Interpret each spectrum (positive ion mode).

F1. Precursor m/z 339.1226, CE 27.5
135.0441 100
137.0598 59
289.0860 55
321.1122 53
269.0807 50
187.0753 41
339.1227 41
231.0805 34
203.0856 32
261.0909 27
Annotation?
Level 3: related to the [M+H-H2O]+ ion of Sesamin, c1cc2c(cc1C1OCC3C(c4ccc5c(c4)OCO5)OCC13)OCO2, with +H2 (+2.0157 Da). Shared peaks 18, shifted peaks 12. That gives C20H19O5+. Probably two more hydrogens (a reduced form); the site is not known. The link is tentative.
Fragment ions: 339.1227 = C20H19O5+ (precursor); 321.1122 = C20H17O4+ loss of H2O; 289.0860 = C19H13O3+ loss of CH6O2; 269.0807 = C16H13O4+ loss of C4H6O; 261.0909 = C18H13O2+ loss of C2H6O3; 231.0805 = C17H11O+; 203.0856 = C16H11+; 187.0753 = C12H11O2+; 137.0598 = C8H9O2+; 135.0441 = C8H7O2+

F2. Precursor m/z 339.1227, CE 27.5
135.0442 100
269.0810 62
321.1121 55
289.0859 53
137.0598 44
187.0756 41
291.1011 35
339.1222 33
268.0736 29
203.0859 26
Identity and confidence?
Level 3: related to the [M+H-H2O]+ ion of Sesamin, c1cc2c(cc1C1OCC3C(c4ccc5c(c4)OCO5)OCC13)OCO2, with +H2 (+2.0157 Da). (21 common, 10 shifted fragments) That gives C20H19O5+. Most simply two more hydrogens (a reduced form), position undetermined. The formula is firmer than the structure.
Fragment ions: 339.1222 = C20H19O5+ (precursor); 321.1121 = C20H17O4+ loss of H2O; 289.0859 = C19H13O3+ loss of CH6O2; 269.0810 = C16H13O4+ loss of C4H6O; 268.0736 = C16H12O4+•; 203.0859 = C16H11+; 187.0756 = C12H11O2+; 137.0598 = C8H9O2+; 135.0442 = C8H7O2+

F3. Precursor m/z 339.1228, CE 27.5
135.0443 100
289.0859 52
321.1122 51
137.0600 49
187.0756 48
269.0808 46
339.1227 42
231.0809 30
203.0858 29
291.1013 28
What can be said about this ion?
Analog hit: Sesamin | c1cc2c(cc1C1OCC3C(c4ccc5c(c4)OCO5)OCC13)OCO2 | [M+H-H2O]+ | delta +2.0157 | +H2. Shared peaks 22, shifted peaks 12. Ion formula C20H19O5+. Reads as two more hydrogens (a reduced form). The link is tentative.
Fragment ions: 339.1227 = C20H19O5+ (precursor); 321.1122 = C20H17O4+ loss of H2O; 291.1013 = C19H15O3+ loss of CH4O2; 289.0859 = C19H13O3+ loss of CH6O2; 269.0808 = C16H13O4+ loss of C4H6O; 231.0809 = C17H11O+; 203.0858 = C16H11+; 187.0756 = C12H11O2+; 137.0600 = C8H9O2+; 135.0443 = C8H7O2+

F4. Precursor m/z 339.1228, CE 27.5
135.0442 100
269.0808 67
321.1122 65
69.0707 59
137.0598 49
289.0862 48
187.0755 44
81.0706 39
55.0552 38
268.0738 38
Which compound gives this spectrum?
Composition C20H19O5+; not identified further. Estimated probability 1.00.
Fragment ions: 321.1122 = C20H17O4+ loss of H2O; 289.0862 = C19H13O3+ loss of CH6O2; 269.0808 = C16H13O4+ loss of C4H6O; 268.0738 = C16H12O4+•; 187.0755 = C12H11O2+; 137.0598 = C8H9O2+; 135.0442 = C8H7O2+; 81.0706 = C6H9+; 69.0707 = C5H9+; 55.0552 = C4H7+

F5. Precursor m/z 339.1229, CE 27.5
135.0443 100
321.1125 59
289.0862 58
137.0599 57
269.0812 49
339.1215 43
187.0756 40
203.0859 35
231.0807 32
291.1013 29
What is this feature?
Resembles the [M+H-H2O]+ spectrum of Sesamin (c1cc2c(cc1C1OCC3C(c4ccc5c(c4)OCO5)OCC13)OCO2, m/z 337.1071); the precursor differs by +H2. (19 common, 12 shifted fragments) That gives C20H19O5+. Likely change: two more hydrogens (a reduced form). The scaffold is a hypothesis.
Fragment ions: 339.1215 = C20H19O5+ (precursor); 321.1125 = C20H17O4+ loss of H2O; 289.0862 = C19H13O3+ loss of CH6O2; 269.0812 = C16H13O4+ loss of C4H6O; 231.0807 = C17H11O+; 203.0859 = C16H11+; 187.0756 = C12H11O2+; 137.0599 = C8H9O2+; 135.0443 = C8H7O2+

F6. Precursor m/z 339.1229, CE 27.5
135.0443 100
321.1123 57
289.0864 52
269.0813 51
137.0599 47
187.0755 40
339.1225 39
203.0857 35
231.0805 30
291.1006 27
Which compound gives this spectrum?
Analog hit: Sesamin | c1cc2c(cc1C1OCC3C(c4ccc5c(c4)OCO5)OCC13)OCO2 | [M+H-H2O]+ | delta +2.0157 | +H2. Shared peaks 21, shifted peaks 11. Ion formula C20H19O5+. Suggests two more hydrogens (a reduced form). The formula is firmer than the structure.
Fragment ions: 339.1225 = C20H19O5+ (precursor); 321.1123 = C20H17O4+ loss of H2O; 289.0864 = C19H13O3+ loss of CH6O2; 269.0813 = C16H13O4+ loss of C4H6O; 231.0805 = C17H11O+; 203.0857 = C16H11+; 187.0755 = C12H11O2+; 137.0599 = C8H9O2+; 135.0443 = C8H7O2+

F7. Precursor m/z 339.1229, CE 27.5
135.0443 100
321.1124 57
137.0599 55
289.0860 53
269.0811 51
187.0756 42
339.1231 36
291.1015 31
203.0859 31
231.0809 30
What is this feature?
Level 3: related to the [M+H-H2O]+ ion of Sesamin, c1cc2c(cc1C1OCC3C(c4ccc5c(c4)OCO5)OCC13)OCO2, with +H2 (+2.0157 Da). (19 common, 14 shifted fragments) Ion formula C20H19O5+. Likely change: two more hydrogens (a reduced form). Treat the relationship as a lead only.
Fragment ions: 339.1231 = C20H19O5+ (precursor); 321.1124 = C20H17O4+ loss of H2O; 291.1015 = C19H15O3+ loss of CH4O2; 289.0860 = C19H13O3+ loss of CH6O2; 269.0811 = C16H13O4+ loss of C4H6O; 231.0809 = C17H11O+; 203.0859 = C16H11+; 187.0756 = C12H11O2+; 137.0599 = C8H9O2+; 135.0443 = C8H7O2+

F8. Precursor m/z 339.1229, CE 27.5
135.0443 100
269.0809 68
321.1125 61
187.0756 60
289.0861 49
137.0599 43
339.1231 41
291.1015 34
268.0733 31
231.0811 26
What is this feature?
Level 3: related to the [M+H-H2O]+ ion of Sesamin, c1cc2c(cc1C1OCC3C(c4ccc5c(c4)OCO5)OCC13)OCO2, with +H2 (+2.0157 Da). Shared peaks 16, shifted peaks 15. Ion formula C20H19O5+. Probably two more hydrogens (a reduced form); the site is not known. Treat the relationship as a lead only.
Fragment ions: 339.1231 = C20H19O5+ (precursor); 321.1125 = C20H17O4+ loss of H2O; 291.1015 = C19H15O3+ loss of CH4O2; 289.0861 = C19H13O3+ loss of CH6O2; 269.0809 = C16H13O4+ loss of C4H6O; 268.0733 = C16H12O4+•; 231.0811 = C17H11O+; 187.0756 = C12H11O2+; 137.0599 = C8H9O2+; 135.0443 = C8H7O2+

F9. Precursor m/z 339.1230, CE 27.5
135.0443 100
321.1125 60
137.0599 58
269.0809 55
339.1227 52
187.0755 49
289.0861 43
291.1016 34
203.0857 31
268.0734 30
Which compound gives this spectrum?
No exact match. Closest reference: Sesamin, c1cc2c(cc1C1OCC3C(c4ccc5c(c4)OCO5)OCC13)OCO2 ([M+H-H2O]+ 337.1071), shifted by +2.0157 (+H2). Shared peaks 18, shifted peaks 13. Ion formula C20H19O5+. Probably two more hydrogens (a reduced form); the site is not known. The formula is firmer than the structure.
Fragment ions: 339.1227 = C20H19O5+ (precursor); 321.1125 = C20H17O4+ loss of H2O; 291.1016 = C19H15O3+ loss of CH4O2; 289.0861 = C19H13O3+ loss of CH6O2; 269.0809 = C16H13O4+ loss of C4H6O; 268.0734 = C16H12O4+•; 203.0857 = C16H11+; 187.0755 = C12H11O2+; 137.0599 = C8H9O2+; 135.0443 = C8H7O2+

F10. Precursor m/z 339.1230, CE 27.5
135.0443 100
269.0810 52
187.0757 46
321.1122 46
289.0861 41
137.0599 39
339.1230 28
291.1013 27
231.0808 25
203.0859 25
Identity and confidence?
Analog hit: Sesamin | c1cc2c(cc1C1OCC3C(c4ccc5c(c4)OCO5)OCC13)OCO2 | [M+H-H2O]+ | delta +2.0157 | +H2. 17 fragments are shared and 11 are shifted. That gives C20H19O5+. The formula is firmer than the structure.
Fragment ions: 339.1230 = C20H19O5+ (precursor); 321.1122 = C20H17O4+ loss of H2O; 291.1013 = C19H15O3+ loss of CH4O2; 289.0861 = C19H13O3+ loss of CH6O2; 269.0810 = C16H13O4+ loss of C4H6O; 231.0808 = C17H11O+; 203.0859 = C16H11+; 187.0757 = C12H11O2+; 137.0599 = C8H9O2+; 135.0443 = C8H7O2+

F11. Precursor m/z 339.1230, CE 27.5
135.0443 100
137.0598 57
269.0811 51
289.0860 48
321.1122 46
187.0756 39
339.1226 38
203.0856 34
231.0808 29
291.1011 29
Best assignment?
Level 3: related to the [M+H-H2O]+ ion of Sesamin, c1cc2c(cc1C1OCC3C(c4ccc5c(c4)OCO5)OCC13)OCO2, with +H2 (+2.0157 Da). 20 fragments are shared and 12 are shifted. Ion formula C20H19O5+. Probably two more hydrogens (a reduced form); the site is not known. The scaffold is a hypothesis.
Fragment ions: 339.1226 = C20H19O5+ (precursor); 321.1122 = C20H17O4+ loss of H2O; 289.0860 = C19H13O3+ loss of CH6O2; 269.0811 = C16H13O4+ loss of C4H6O; 231.0808 = C17H11O+; 203.0856 = C16H11+; 187.0756 = C12H11O2+; 137.0598 = C8H9O2+; 135.0443 = C8H7O2+

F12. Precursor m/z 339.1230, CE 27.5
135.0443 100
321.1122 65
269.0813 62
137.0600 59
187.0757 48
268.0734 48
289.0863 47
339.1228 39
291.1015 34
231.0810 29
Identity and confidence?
Level 3: related to the [M+H-H2O]+ ion of Sesamin, c1cc2c(cc1C1OCC3C(c4ccc5c(c4)OCO5)OCC13)OCO2, with +H2 (+2.0157 Da). (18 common, 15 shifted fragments) Ion formula C20H19O5+. Likely change: two more hydrogens (a reduced form). Treat the relationship as a lead only.
Fragment ions: 339.1228 = C20H19O5+ (precursor); 321.1122 = C20H17O4+ loss of H2O; 291.1015 = C19H15O3+ loss of CH4O2; 289.0863 = C19H13O3+ loss of CH6O2; 269.0813 = C16H13O4+ loss of C4H6O; 268.0734 = C16H12O4+•; 231.0810 = C17H11O+; 187.0757 = C12H11O2+; 137.0600 = C8H9O2+; 135.0443 = C8H7O2+

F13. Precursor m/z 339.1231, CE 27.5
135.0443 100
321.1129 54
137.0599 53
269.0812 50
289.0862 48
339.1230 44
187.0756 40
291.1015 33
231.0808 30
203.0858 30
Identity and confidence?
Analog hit: Sesamin | c1cc2c(cc1C1OCC3C(c4ccc5c(c4)OCO5)OCC13)OCO2 | [M+H-H2O]+ | delta +2.0157 | +H2. (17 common, 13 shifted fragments) That gives C20H19O5+. The link is tentative.
Fragment ions: 339.1230 = C20H19O5+ (precursor); 321.1129 = C20H17O4+ loss of H2O; 291.1015 = C19H15O3+ loss of CH4O2; 289.0862 = C19H13O3+ loss of CH6O2; 269.0812 = C16H13O4+ loss of C4H6O; 231.0808 = C17H11O+; 203.0858 = C16H11+; 187.0756 = C12H11O2+; 137.0599 = C8H9O2+; 135.0443 = C8H7O2+

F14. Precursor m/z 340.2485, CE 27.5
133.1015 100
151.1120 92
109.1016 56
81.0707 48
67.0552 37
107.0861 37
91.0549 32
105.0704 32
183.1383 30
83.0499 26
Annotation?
C19H34NO4+; most likely C19H30O4 as [M+NH4]+. No structure assigned. Estimated probability 0.96.
Fragment ions: 183.1383 = C11H19O2+; 151.1120 = C10H15O+; 133.1015 = C10H13+; 109.1016 = C8H13+; 107.0861 = C8H11+; 105.0704 = C8H9+; 91.0549 = C7H7+; 83.0499 = C5H7O+; 81.0707 = C6H9+; 67.0552 = C5H7+

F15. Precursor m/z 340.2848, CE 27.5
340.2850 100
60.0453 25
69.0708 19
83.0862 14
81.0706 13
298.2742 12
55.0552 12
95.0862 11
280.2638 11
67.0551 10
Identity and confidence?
Composition C20H38NO3+; not identified further. Estimated probability 1.00.
Fragment ions: 340.2850 = C20H38NO3+ (precursor); 298.2742 = C18H36NO2+ loss of C2H2O; 280.2638 = C18H34NO+ loss of C2H4O2; 95.0862 = C7H11+; 83.0862 = C6H11+; 81.0706 = C6H9+; 69.0708 = C5H9+; 67.0551 = C5H7+; 60.0453 = C2H6NO+; 55.0552 = C4H7+

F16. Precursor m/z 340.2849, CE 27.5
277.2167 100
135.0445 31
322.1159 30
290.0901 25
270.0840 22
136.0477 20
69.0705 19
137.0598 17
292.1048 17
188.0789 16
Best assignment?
Composition C20H38NO3+; not identified further. Estimated probability 0.97.
Fragment ions: 277.2167 = C18H29O2+ loss of C2H9NO; 137.0598 = C8H9O2+; 135.0445 = C8H7O2+; 69.0705 = C5H9+

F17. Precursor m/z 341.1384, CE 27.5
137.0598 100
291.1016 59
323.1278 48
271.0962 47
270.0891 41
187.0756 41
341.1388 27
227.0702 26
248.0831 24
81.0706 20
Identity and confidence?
Composition C20H21O5+; not identified further. Estimated probability 1.00.
Fragment ions: 341.1388 = C20H21O5+ (precursor); 323.1278 = C20H19O4+ loss of H2O; 291.1016 = C19H15O3+ loss of CH6O2; 271.0962 = C16H15O4+ loss of C4H6O; 270.0891 = C16H14O4+•; 248.0831 = C17H12O2+•; 227.0702 = C14H11O3+; 187.0756 = C12H11O2+; 137.0598 = C8H9O2+; 81.0706 = C6H9+

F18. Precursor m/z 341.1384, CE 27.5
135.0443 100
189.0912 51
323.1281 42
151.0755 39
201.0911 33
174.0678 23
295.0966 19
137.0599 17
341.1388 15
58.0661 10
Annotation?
Composition C20H21O5+; not identified further. Estimated probability 1.00.
Fragment ions: 341.1388 = C20H21O5+ (precursor); 323.1281 = C20H19O4+ loss of H2O; 295.0966 = C18H15O4+ loss of C2H6O; 201.0911 = C13H13O2+; 189.0912 = C12H13O2+; 174.0678 = C11H10O2+•; 151.0755 = C9H11O2+; 137.0599 = C8H9O2+; 135.0443 = C8H7O2+

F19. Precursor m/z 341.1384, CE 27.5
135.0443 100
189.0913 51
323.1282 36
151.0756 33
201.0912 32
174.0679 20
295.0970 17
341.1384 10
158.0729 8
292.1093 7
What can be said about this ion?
Composition C20H21O5+; not identified further. Estimated probability 1.00.
Fragment ions: 341.1384 = C20H21O5+ (precursor); 323.1282 = C20H19O4+ loss of H2O; 295.0970 = C18H15O4+ loss of C2H6O; 201.0912 = C13H13O2+; 189.0913 = C12H13O2+; 174.0679 = C11H10O2+•; 151.0756 = C9H11O2+; 135.0443 = C8H7O2+

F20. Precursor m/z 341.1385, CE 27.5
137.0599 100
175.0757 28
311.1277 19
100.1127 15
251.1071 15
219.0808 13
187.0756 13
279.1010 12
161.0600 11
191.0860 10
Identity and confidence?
Composition C20H21O5+; not identified further. Estimated probability 1.00.
Fragment ions: 311.1277 = C19H19O4+ loss of CH2O; 251.1071 = C17H15O2+ loss of C3H6O3; 219.0808 = C16H11O+; 191.0860 = C15H11+; 187.0756 = C12H11O2+; 175.0757 = C11H11O2+; 161.0600 = C10H9O2+; 137.0599 = C8H9O2+

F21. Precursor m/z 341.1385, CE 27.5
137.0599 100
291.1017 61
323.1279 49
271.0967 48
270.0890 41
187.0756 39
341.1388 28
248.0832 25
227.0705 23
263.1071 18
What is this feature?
Composition C20H21O5+; not identified further. Estimated probability 1.00.
Fragment ions: 341.1388 = C20H21O5+ (precursor); 323.1279 = C20H19O4+ loss of H2O; 291.1017 = C19H15O3+ loss of CH6O2; 271.0967 = C16H15O4+ loss of C4H6O; 270.0890 = C16H14O4+•; 263.1071 = C18H15O2+ loss of C2H6O3; 248.0832 = C17H12O2+•; 227.0705 = C14H11O3+; 187.0756 = C12H11O2+; 137.0599 = C8H9O2+

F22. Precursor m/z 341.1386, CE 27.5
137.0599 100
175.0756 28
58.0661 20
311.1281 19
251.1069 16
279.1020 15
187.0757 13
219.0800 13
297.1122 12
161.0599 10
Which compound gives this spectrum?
Composition C20H21O5+; not identified further. Estimated probability 1.00.
Fragment ions: 311.1281 = C19H19O4+ loss of CH2O; 297.1122 = C18H17O4+ loss of C2H4O; 279.1020 = C18H15O3+ loss of C2H6O2; 251.1069 = C17H15O2+ loss of C3H6O3; 187.0757 = C12H11O2+; 175.0756 = C11H11O2+; 161.0599 = C10H9O2+; 137.0599 = C8H9O2+

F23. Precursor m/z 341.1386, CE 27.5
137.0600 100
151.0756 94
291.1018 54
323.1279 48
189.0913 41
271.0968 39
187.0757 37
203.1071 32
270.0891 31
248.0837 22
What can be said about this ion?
Composition C20H21O5+; not identified further. Estimated probability 1.00.
Fragment ions: 323.1279 = C20H19O4+ loss of H2O; 291.1018 = C19H15O3+ loss of CH6O2; 271.0968 = C16H15O4+ loss of C4H6O; 270.0891 = C16H14O4+•; 248.0837 = C17H12O2+•; 203.1071 = C13H15O2+; 189.0913 = C12H13O2+; 187.0757 = C12H11O2+; 151.0756 = C9H11O2+; 137.0600 = C8H9O2+

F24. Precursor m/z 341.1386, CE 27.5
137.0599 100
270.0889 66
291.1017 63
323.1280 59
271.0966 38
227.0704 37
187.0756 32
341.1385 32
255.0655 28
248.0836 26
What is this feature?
Composition C20H21O5+; not identified further. Estimated probability 1.00.
Fragment ions: 341.1385 = C20H21O5+ (precursor); 323.1280 = C20H19O4+ loss of H2O; 291.1017 = C19H15O3+ loss of CH6O2; 271.0966 = C16H15O4+ loss of C4H6O; 270.0889 = C16H14O4+•; 255.0655 = C15H11O4+ loss of C5H10O; 248.0836 = C17H12O2+•; 227.0704 = C14H11O3+; 187.0756 = C12H11O2+; 137.0599 = C8H9O2+

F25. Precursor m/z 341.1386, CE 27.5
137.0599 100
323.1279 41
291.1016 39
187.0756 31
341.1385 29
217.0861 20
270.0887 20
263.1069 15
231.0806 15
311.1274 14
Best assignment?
Composition C20H21O5+; not identified further. Estimated probability 1.00.
Fragment ions: 341.1385 = C20H21O5+ (precursor); 323.1279 = C20H19O4+ loss of H2O; 291.1016 = C19H15O3+ loss of CH6O2; 270.0887 = C16H14O4+•; 263.1069 = C18H15O2+ loss of C2H6O3; 231.0806 = C17H11O+; 217.0861 = C13H13O3+; 187.0756 = C12H11O2+; 137.0599 = C8H9O2+

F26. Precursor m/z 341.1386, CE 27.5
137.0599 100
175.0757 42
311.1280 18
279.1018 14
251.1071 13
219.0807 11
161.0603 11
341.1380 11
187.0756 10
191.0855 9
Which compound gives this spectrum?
Composition C20H21O5+; not identified further. Estimated probability 1.00.
Fragment ions: 341.1380 = C20H21O5+ (precursor); 311.1280 = C19H19O4+ loss of CH2O; 279.1018 = C18H15O3+ loss of C2H6O2; 251.1071 = C17H15O2+ loss of C3H6O3; 219.0807 = C16H11O+; 191.0855 = C15H11+; 187.0756 = C12H11O2+; 175.0757 = C11H11O2+; 161.0603 = C10H9O2+; 137.0599 = C8H9O2+

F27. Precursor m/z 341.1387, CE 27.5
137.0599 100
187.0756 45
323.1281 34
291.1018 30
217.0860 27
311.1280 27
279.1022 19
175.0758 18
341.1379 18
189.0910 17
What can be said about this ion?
Composition C20H21O5+; not identified further. Estimated probability 1.00.
Fragment ions: 341.1379 = C20H21O5+ (precursor); 323.1281 = C20H19O4+ loss of H2O; 311.1280 = C19H19O4+ loss of CH2O; 291.1018 = C19H15O3+ loss of CH6O2; 279.1022 = C18H15O3+ loss of C2H6O2; 217.0860 = C13H13O3+; 189.0910 = C12H13O2+; 187.0756 = C12H11O2+; 175.0758 = C11H11O2+; 137.0599 = C8H9O2+

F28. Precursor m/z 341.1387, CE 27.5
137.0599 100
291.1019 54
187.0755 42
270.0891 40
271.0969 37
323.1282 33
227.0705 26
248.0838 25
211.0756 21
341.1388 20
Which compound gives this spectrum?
Composition C20H21O5+; not identified further. Estimated probability 1.00.
Fragment ions: 341.1388 = C20H21O5+ (precursor); 323.1282 = C20H19O4+ loss of H2O; 291.1019 = C19H15O3+ loss of CH6O2; 271.0969 = C16H15O4+ loss of C4H6O; 270.0891 = C16H14O4+•; 248.0838 = C17H12O2+•; 227.0705 = C14H11O3+; 211.0756 = C14H11O2+; 187.0755 = C12H11O2+; 137.0599 = C8H9O2+

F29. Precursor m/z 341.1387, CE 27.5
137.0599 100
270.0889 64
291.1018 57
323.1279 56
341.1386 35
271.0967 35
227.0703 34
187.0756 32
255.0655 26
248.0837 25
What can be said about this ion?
Composition C20H21O5+; not identified further. Estimated probability 1.00.
Fragment ions: 341.1386 = C20H21O5+ (precursor); 323.1279 = C20H19O4+ loss of H2O; 291.1018 = C19H15O3+ loss of CH6O2; 271.0967 = C16H15O4+ loss of C4H6O; 270.0889 = C16H14O4+•; 255.0655 = C15H11O4+ loss of C5H10O; 248.0837 = C17H12O2+•; 227.0703 = C14H11O3+; 187.0756 = C12H11O2+; 137.0599 = C8H9O2+

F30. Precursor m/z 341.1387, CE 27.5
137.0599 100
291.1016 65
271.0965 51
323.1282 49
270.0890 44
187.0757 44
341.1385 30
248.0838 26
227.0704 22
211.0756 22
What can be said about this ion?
Composition C20H21O5+; not identified further. Estimated probability 1.00.
Fragment ions: 341.1385 = C20H21O5+ (precursor); 323.1282 = C20H19O4+ loss of H2O; 291.1016 = C19H15O3+ loss of CH6O2; 271.0965 = C16H15O4+ loss of C4H6O; 270.0890 = C16H14O4+•; 248.0838 = C17H12O2+•; 227.0704 = C14H11O3+; 211.0756 = C14H11O2+; 187.0757 = C12H11O2+; 137.0599 = C8H9O2+

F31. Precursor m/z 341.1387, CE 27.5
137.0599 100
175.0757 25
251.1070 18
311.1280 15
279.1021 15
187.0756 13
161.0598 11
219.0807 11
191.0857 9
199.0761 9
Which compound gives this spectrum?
Composition C20H21O5+; not identified further. Estimated probability 1.00.
Fragment ions: 311.1280 = C19H19O4+ loss of CH2O; 279.1021 = C18H15O3+ loss of C2H6O2; 251.1070 = C17H15O2+ loss of C3H6O3; 219.0807 = C16H11O+; 199.0761 = C13H11O2+; 191.0857 = C15H11+; 187.0756 = C12H11O2+; 175.0757 = C11H11O2+; 161.0598 = C10H9O2+; 137.0599 = C8H9O2+

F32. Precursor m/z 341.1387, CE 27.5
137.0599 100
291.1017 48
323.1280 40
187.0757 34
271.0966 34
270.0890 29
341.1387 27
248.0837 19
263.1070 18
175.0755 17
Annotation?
Composition C20H21O5+; not identified further. Estimated probability 1.00.
Fragment ions: 341.1387 = C20H21O5+ (precursor); 323.1280 = C20H19O4+ loss of H2O; 291.1017 = C19H15O3+ loss of CH6O2; 271.0966 = C16H15O4+ loss of C4H6O; 270.0890 = C16H14O4+•; 263.1070 = C18H15O2+ loss of C2H6O3; 248.0837 = C17H12O2+•; 187.0757 = C12H11O2+; 175.0755 = C11H11O2+; 137.0599 = C8H9O2+

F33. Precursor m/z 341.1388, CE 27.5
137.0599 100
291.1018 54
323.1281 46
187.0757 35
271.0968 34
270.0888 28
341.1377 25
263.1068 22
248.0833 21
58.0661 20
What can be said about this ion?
Composition C20H21O5+; not identified further. Estimated probability 1.00.
Fragment ions: 341.1377 = C20H21O5+ (precursor); 323.1281 = C20H19O4+ loss of H2O; 291.1018 = C19H15O3+ loss of CH6O2; 271.0968 = C16H15O4+ loss of C4H6O; 270.0888 = C16H14O4+•; 263.1068 = C18H15O2+ loss of C2H6O3; 248.0833 = C17H12O2+•; 187.0757 = C12H11O2+; 137.0599 = C8H9O2+

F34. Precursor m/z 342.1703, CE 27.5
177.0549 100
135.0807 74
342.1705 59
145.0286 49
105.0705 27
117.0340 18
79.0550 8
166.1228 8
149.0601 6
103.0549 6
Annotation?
Composition C20H24NO4+; not identified further. Likely class: Cinnamic acids and derivatives. Estimated probability 1.00.
Fragment ions: 342.1705 = C20H24NO4+ (precursor); 177.0549 = C10H9O3+; 166.1228 = C10H16NO+; 149.0601 = C9H9O2+; 145.0286 = C9H5O2+; 135.0807 = C9H11O+; 117.0340 = C8H5O+; 105.0705 = C8H9+; 103.0549 = C8H7+; 79.0550 = C6H7+

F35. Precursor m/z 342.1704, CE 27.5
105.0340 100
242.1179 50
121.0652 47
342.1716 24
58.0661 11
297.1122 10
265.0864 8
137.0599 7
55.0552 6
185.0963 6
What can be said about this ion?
Composition C20H24NO4+; not identified further. Estimated probability 0.99.
Fragment ions: 342.1716 = C20H24NO4+ (precursor); 297.1122 = C18H17O4+ loss of C2H7N; 265.0864 = C17H13O3+ loss of C3H11NO; 242.1179 = C15H16NO2+; 185.0963 = C13H13O+; 137.0599 = C8H9O2+; 121.0652 = C8H9O+; 105.0340 = C7H5O+; 58.0661 = C3H8N+; 55.0552 = C4H7+

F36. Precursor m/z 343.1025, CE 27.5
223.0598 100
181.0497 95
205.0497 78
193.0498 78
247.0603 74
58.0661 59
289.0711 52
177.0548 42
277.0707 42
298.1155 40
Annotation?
C15H19O9+; most likely C15H18O9 as [M+H]+. No structure assigned. Estimated probability 0.92.
Fragment ions: 289.0711 = C15H13O6+ loss of 3 H2O; 277.0707 = C14H13O6+ loss of CH6O3; 247.0603 = C13H11O5+ loss of C2H8O4; 223.0598 = C11H11O5+; 205.0497 = C11H9O4+; 193.0498 = C10H9O4+; 181.0497 = C9H9O4+; 177.0548 = C10H9O3+
Possible structures for C15H18O9 [M+H]+ (probability): O=C1CCOc2cc(O)c(C3OC(CO)C(O)C(O)C3O)c(O)c21, p=6%; O=C(O)C(=Cc1ccc(O)c(O)c1)C1OC(CO)C(O)C(O)C1O, p=4%; something else, p=90%

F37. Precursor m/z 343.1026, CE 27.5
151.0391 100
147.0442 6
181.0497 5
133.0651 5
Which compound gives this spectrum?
Composition C15H19O9+; not identified further. Estimated probability 0.96.
Fragment ions: 181.0497 = C9H9O4+; 151.0391 = C8H7O3+; 147.0442 = C9H7O2+; 133.0651 = C9H9O+

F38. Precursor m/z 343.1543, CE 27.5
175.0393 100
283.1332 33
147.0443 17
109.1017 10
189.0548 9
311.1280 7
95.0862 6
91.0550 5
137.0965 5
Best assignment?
Composition C20H23O5+; not identified further. Likely class: Prenol lipids. Estimated probability 0.99.
Fragment ions: 311.1280 = C19H19O4+ loss of CH4O; 283.1332 = C18H19O3+ loss of C2H4O2; 189.0548 = C11H9O3+; 175.0393 = C10H7O3+; 147.0443 = C9H7O2+; 137.0965 = C9H13O+; 109.1017 = C8H13+; 95.0862 = C7H11+; 91.0550 = C7H7+

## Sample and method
Study organism: Zanthoxylum armatum
Acquired on: Q Exactive
Title: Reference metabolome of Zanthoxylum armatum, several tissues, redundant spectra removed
